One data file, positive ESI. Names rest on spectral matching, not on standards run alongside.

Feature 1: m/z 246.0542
small (0-8%)	218.0584 [C7H12N3O3S+ (CO lost)]; 159.0215 [C5H7N2O2S+ (C3H5NO2 lost)]; 152.0814 [C7H10N3O+ (CH2O3S lost)]; 109.0750 [C6H9N2+]
medium (8-33%)	111.0550 [C5H7N2O+]; 95.0601 [C5H7N2+]
large (33-100%)	246.0542 [precursor]; 200.0486 [C7H10N3O2S+ (CH2O2 lost)]; 138.1024 [C7H12N3+]
ID: C8H12N3O4S+ fits the precursor and fragments; [M+H]+ of C8H11N3O4S. Structure not assigned. RT 93 s.

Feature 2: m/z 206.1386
small (0-8%)	178.0842; 152.1058 [C9H14NO+ (3 H2O lost)]; 146.9688; 126.0899; 113.0584; 103.0753 [C5H11O2+ (piece *C(O)C(C)(C)CO)]; 95.0484 [C6H7O+]; 85.0647 [C5H9O+]; 84.0435 [C4H6NO+]; 74.0233 [C2H4NO2+]; 69.0694 [C5H9+]; 58.0649 [C3H8N+]
large (33-100%)	206.1373 [precursor]; 188.1279 [C9H18NO3+ (H2O lost)]; 170.1173 [C9H16NO2+ (2 H2O lost)]; 102.0547 [C4H8NO2+ (piece *C(=O)NCCCO)]; 76.0754 [C3H10NO+]
ID: [M+H]+ of Dexpanthenol (C9H19NO4); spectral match. CC(C)(CO)C(O)C(=O)NCCCO. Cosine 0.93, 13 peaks. RT 102 s.

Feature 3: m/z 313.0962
small (0-8%)	231.1225 [C12H15N4O+ (H2O3S lost)]; 207.1232 [C10H15N4O+]; 203.1270; 174.1021 [C10H12N3+]; 150.0656 [C7H8N3O+]; 139.0975 [C6H11N4+]
medium (8-33%)	285.1014 [C11H17N4O3S+ (CO lost)]; 265.1291 [C12H17N4O3+ (OS lost)]; 249.1350; 237.1343 [C11H17N4O2+ (CO2S lost)]; 233.1394 [C12H17N4O+ (SO3 lost)]; 221.1396 [C11H17N4O+ (CO3S lost)]; 204.1131 [C11H14N3O+]; 175.0973 [C9H11N4+]; 138.0660 [C6H8N3O+]; 137.0820 [C6H9N4+]; 128.0702 [C6H10NO2+]; 123.0786 [C6H9N3+•]; 81.0444 [C4H5N2+]
large (33-100%)	313.0959 [precursor]; 234.1235 [C12H16N3O2+ (HNO2S lost)]; 122.0710 [C6H8N3+]
ID: Formula C12H16N4O4S ([M+H]+), rings plus double bonds: 7. No structure assigned. RT 106 s.

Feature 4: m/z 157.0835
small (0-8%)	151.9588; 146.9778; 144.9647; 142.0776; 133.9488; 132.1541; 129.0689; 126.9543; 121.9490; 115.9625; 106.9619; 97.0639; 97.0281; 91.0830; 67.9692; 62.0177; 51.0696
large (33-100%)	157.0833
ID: Unassigned. RT 149 s.

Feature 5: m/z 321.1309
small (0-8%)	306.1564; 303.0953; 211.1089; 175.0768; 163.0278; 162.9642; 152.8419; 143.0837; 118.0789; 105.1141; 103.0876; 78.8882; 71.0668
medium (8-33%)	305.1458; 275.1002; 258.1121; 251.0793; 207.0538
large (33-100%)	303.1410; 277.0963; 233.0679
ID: Unassigned. RT 227 s.

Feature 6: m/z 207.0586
small (0-8%)	163.0388; 161.0957; 161.0598; 147.0798; 135.0260 [C8H7S+ (C2H4N2O lost)]
medium (8-33%)	149.0230; 137.0054 [C7H5OS+ (C3H6N2 lost)]
large (33-100%)	190.0318 [C10H8NOS+ (NH3 lost)]; 162.0370 [C9H8NS+ (CH3NO lost)]
ID: Composition C10H11N2OS+; not identified further. Estimated probability 1.00. RT 276 s.

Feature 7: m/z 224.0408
small (0-8%)	192.0153; 104.0162; 76.0216
medium (8-33%)	224.0412 [precursor]
large (33-100%)	138.0040 [C3H8NOS2+ (C4H6O2 lost)]; 119.9933 [C3H6NS2+]; 88.0212 [C3H6NS+]; 87.0438 [C4H7O2+]
ID: Ion C7H14NO3S2+, likely [M+H]+ of C7H13NO3S2; structure open. Class: Carboxylic acids and derivatives. Estimated probability 0.98. RT 321 s.

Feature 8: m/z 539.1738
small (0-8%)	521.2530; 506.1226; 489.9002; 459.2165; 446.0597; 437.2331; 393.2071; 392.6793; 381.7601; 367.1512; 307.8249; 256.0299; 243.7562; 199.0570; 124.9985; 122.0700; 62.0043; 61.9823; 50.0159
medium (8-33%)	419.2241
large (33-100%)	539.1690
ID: Not annotated. RT 349 s.

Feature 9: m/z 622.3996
small (0-8%)	131.0690; 107.0694; 103.0380 [C4H7O3+]; 73.0638
medium (8-33%)	177.1119 [C8H17O4+]; 87.0437 [C4H7O2+]
large (33-100%)	133.0857 [C6H13O3+]; 89.0594 [C4H9O2+]
ID: Ion C27H60NO14+, likely [M+NH4]+ of C27H56O14; structure open. Class: Organooxygen compounds. Estimated probability 0.95. RT 433 s.
Candidates for C27H56O14 [M+NH4]+, with the chance of each: 30% COCCOCCOCCOCCOCCOCCOCCOCCOCCOCCOCCOCCOCCO; 4% CC(O)COCCOCCOCCOCCOCCOCCOCCOCCOCCOCCOCCOCCO (in silico); 66% something else

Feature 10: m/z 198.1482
small (0-8%)	179.9931; 67.0538 [C5H7+]
medium (8-33%)	180.1378 [C11H18NO+ (H2O lost)]; 170.1535 [C10H20NO+ (CO lost)]; 163.1106 [C11H15O+ (H2O + NH3 lost)]; 145.1006 [C11H13+ (2 H2O + NH3 lost)]; 121.1003 [C9H13+ (C2H7NO2 lost)]; 114.0909 [C6H12NO+ (C5H8O lost)]; 111.1160 [C8H15+ (C3H5NO2 lost)]; 111.0797 [C7H11O+ (C4H9NO lost)]; 107.0850 [C8H11+ (C3H9NO2 lost)]; 100.0752 [C5H10NO+ (C6H10O lost)]; 97.0644 [C6H9O+]; 95.0848 [C7H11+]; 93.0696 [C7H9+]; 81.0694 [C6H9+]; 79.0536 [C6H7+]; 69.0696 [C5H9+]
large (33-100%)	198.1486 [precursor]; 153.1272 [C10H17O+ (CH3NO lost)]; 152.1431 [C10H18N+ (CH2O2 lost)]; 135.1165 [C10H15+ (CH5NO2 lost)]
ID: Composition C11H20NO2+; not identified further. Estimated probability 1.00. RT 533 s.
Candidates for C11H19NO2 [M+H]+, with the chance of each: 11% azacyclododecane-2,12-dione, O=C1CCCCCCCCCC(=O)N1; 89% something else

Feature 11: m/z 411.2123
small (0-8%)	267.1372; 259.1314 [C16H19O3+]; 198.0866 [C8H12N3O3+]; 172.0701; 153.0885; 151.0718; 140.0802; 127.0723
medium (8-33%)	393.2020 [C21H25N6O2+ (H2O lost)]; 277.1401 [C12H17N6O2+]; 165.0880 [C6H9N6+]; 139.0724; 135.0801 [C9H11O+]
large (33-100%)	411.2131 [precursor]; 183.0985 [C6H11N6O+]
ID: Ion C21H27N6O3+, likely [M+H]+ of C21H26N6O3; structure open. Class: Benzene and substituted derivatives. Estimated probability 0.92. RT 533 s.
Candidates for C21H26N6O3 [M+H]+, with the chance of each: 21% CC(C)(c1ccc(O)cc1)c1ccc(OCC(O)CNc2nc(N)nc(N)n2)cc1 (in silico); 79% something else

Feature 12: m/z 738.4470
small (0-8%)	717.0280; 609.2990; 395.7669; 362.2945; 337.8152; 316.6979; 308.1131; 237.1190; 236.2038; 168.1216; 131.0704 [C6H11O3+]; 104.9098; 101.9639; 99.9134; 84.9772; 76.8867; 63.0485
medium (8-33%)	133.0852 [C6H13O3+]; 89.0593 [C4H9O2+]
large (33-100%)	87.0436 [C4H7O2+]
ID: Ion C32H68NO17+, likely [M+NH4]+ of C32H64O17; structure open. Class: Organooxygen compounds. Estimated probability 0.92. RT 552 s.
Candidates for C32H64O17 [M+NH4]+, with the chance of each: 44% CC(=O)OCCOCCOCCOCCOCCOCCOCCOCCOCCOCCOCCOCCOCCOCCOCCO; 56% something else

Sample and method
Source given for the study: environmental samples
Acquired on: Q Exactive
Preparation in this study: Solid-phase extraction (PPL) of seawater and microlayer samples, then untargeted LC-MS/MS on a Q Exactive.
Material: sea surface microlayer
Extract: solid-phase extraction (PPL)
Setting: seaspray mesocosm
Dataset: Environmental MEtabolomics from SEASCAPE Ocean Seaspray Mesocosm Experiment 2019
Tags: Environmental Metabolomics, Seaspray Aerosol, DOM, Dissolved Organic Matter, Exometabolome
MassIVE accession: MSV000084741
